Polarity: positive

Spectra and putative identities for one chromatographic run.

{"Spectrum": 1, "Pepmass": 369.3515, "ChargeState": "1+", "RtSec": 6, "MZ": [57.0703, 69.0702, 71.0858, 81.0700, 83.0855, 93.0700, 95.0854, 97.1011, 105.0700, 107.0854, 109.1013, 111.1171, 119.0856, 121.1012, 123.1169, 133.1011, 135.1169, 147.1168, 149.1324, 159.1163, 161.1328, 175.1482, 189.1634, 203.1794, 215.1795, 233.2253, 287.2731, 369.3516], "I": [10, 10, 8, 38, 27, 8, 49, 20, 6, 17, 38, 7, 8, 18, 9, 22, 40, 83, 25, 6, 60, 29, 7, 9, 9, 6, 6, 100], "ion": ["C4H9+", "C5H9+", "C5H11+", "C6H9+", "C6H11+", "C7H9+", "C7H11+", "C7H13+", "C8H9+", "C8H11+", "C8H13+", "C8H15+", "C9H11+", "C9H13+", "C9H15+", "C10H13+", "C10H15+", "C11H15+", "C11H17+", "C12H15+", "C12H17+", "C13H19+", "C14H21+", "C15H23+", "C16H23+", "", "C21H35+ loss of C6H10", "C27H45+ precursor"]}
Composition C27H45+; not identified further. Class: Steroids and steroid derivatives.

{"Spectrum": 2, "Pepmass": 130.0863, "ChargeState": "1+", "RtSec": 13, "MZ": [84.0809, 85.0842, 87.0041, 88.9526, 88.9902, 97.0077, 102.0219, 107.0009, 107.9504, 112.1121, 113.9637, 120.0324, 125.0112, 125.9610, 130.0863], "I": [100, 3, 13, 3, 2, 4, 9, 10, 3, 3, 3, 4, 2, 5, 42], "ion": ["C5H10N+ loss of CH2O2", "", "", "", "", "", "", "", "", "", "", "", "", "", "C6H12NO2+ precursor"]}
Ion C6H12NO2+, likely [M+H]+ of C6H11NO2; structure open.
Candidates for C6H11NO2 [M+H]+, with the chance of each: Pipecolic acid, O=C(O)C1CCCCN1, p=0.47; N-Methyl-L-proline, CN1CCCC1C(=O)O, p=0.04; other, p=0.49

{"Spectrum": 3, "Pepmass": 280.0914, "ChargeState": "1+", "RtSec": 14, "MZ": [86.0964, 104.1068, 221.0185, 222.0217, 280.0914], "I": [21, 92, 100, 2, 33], "ion": ["C5H12N+", "C5H14NO+ choline", "C5H11NaO6P+ from *CCOP(=O)([O-])OCC(O)CO", "", "C8H20NNaO6P+ precursor"]}
Best structure, with high confidence: Glycero-3-phosphocholine, C[N+](C)(C)CCOP(=O)([O-])OCC(O)CO (C8H20NO6P, [M+Na]+).
Candidates for C8H20NO6P [M+Na]+, with the chance of each: Glycero-3-phosphocholine, C[N+](C)(C)CCOP(=O)([O-])OCC(O)CO, p=0.98; other, p=0.02

{"Spectrum": 4, "Pepmass": 162.1123, "ChargeState": "1+", "RtSec": 15, "MZ": [60.0812, 85.0285, 102.0914, 103.0390, 104.0423, 162.1125], "I": [21, 6, 6, 28, 1, 100], "ion": ["C3H10N+", "C4H5O2+ loss of C3H11NO", "C5H12NO+ loss of C2H4O2", "C4H7O3+ loss of C3H9N", "", "C7H16NO3+ precursor"]}
Composition C7H16NO3+; not identified further.

{"Spectrum": 5, "Pepmass": 146.1176, "ChargeState": "1+", "RtSec": 15, "MZ": [58.0656, 60.0812, 72.0811, 75.0919, 84.0445, 84.0809, 86.0602, 87.0442, 88.0476, 101.0712, 102.0550, 112.1121, 129.1387, 130.0499, 130.0863, 146.1176], "I": [3, 42, 58, 5, 65, 91, 3, 85, 2, 6, 2, 17, 9, 58, 37, 100], "ion": ["", "C3H10N+ loss of C4H6O2", "C4H10N+ loss of C3H6O2", "", "C4H6NO+ loss of C3H10O", "C5H10N+ loss of C2H6O2", "", "C4H7O2+ loss of C3H9N", "", "", "", "", "", "", "C6H12NO2+ loss of CH4", "C7H16NO2+ precursor"]}
Composition C7H16NO2+; not identified further.

{"Spectrum": 6, "Pepmass": 175.1190, "ChargeState": "1+", "RtSec": 16, "MZ": [60.0561, 70.0655, 72.0811, 84.0809, 86.9931, 112.0755, 112.0870, 113.0710, 115.0866, 116.0707, 117.0548, 130.0975, 132.0211, 134.0189, 135.0030, 157.1084, 158.0926, 159.0766, 175.1191], "I": [66, 100, 5, 4, 3, 3, 9, 7, 4, 71, 4, 28, 15, 12, 9, 5, 25, 8, 89], "ion": ["", "C4H8N+", "C4H10N+", "", "", "", "C5H10N3+ loss of CH5NO2", "C5H9N2O+ loss of CH6N2O", "C5H11N2O+ loss of CH4N2O", "C5H10NO2+ from *CCCC(N)C(=O)O", "", "C5H12N3O+ loss of CH3NO", "", "", "", "C6H13N4O+ loss of H2O", "C6H12N3O2+ loss of NH3", "", "C6H15N4O2+ precursor"]}
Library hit: Arginine; C6H14N4O2; [M+H]+; N=C(N)NCCCC(N)C(=O)O.

{"Spectrum": 7, "Pepmass": 188.1757, "ChargeState": "1+", "RtSec": 18, "MZ": [58.0656, 60.0812, 70.0654, 72.0811, 74.0714, 76.0759, 84.0809, 100.0757, 101.0788, 112.1121, 114.0913, 116.0705, 117.1022, 119.0302, 124.0368, 126.0914, 129.1021, 130.0863, 137.0412, 143.1183, 144.1133, 144.1384, 147.0251, 148.0041, 161.0523, 165.0354, 171.1493, 188.1758], "I": [6, 20, 5, 100, 5, 68, 62, 83, 3, 5, 8, 5, 12, 3, 4, 35, 4, 46, 3, 3, 5, 3, 16, 4, 3, 6, 53, 49], "ion": ["C3H8N+", "C3H10N+", "C4H8N+", "C4H10N+", "", "", "C5H10N+", "C5H10NO+ loss of C4H12N2", "", "C7H14N+ loss of C2H8N2O", "C6H12NO+ loss of C3H10N2", "", "C5H13N2O+ loss of C4H9N", "", "", "", "C6H13N2O+ loss of C3H9N", "", "", "", "", "", "", "", "", "", "C9H19N2O+ loss of NH3", "C9H22N3O+ precursor"]}
Formula C9H21N3O, ion [M+H]+. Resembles N1-Acetylspermidine (C(CCN)CNCCCNC(C)=O) but not peak for peak; possibly an isomer.

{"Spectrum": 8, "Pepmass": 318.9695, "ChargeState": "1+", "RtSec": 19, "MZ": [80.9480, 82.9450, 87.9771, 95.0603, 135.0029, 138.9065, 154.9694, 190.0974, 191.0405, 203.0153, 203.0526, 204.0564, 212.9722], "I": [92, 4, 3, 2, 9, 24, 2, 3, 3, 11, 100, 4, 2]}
No annotation.
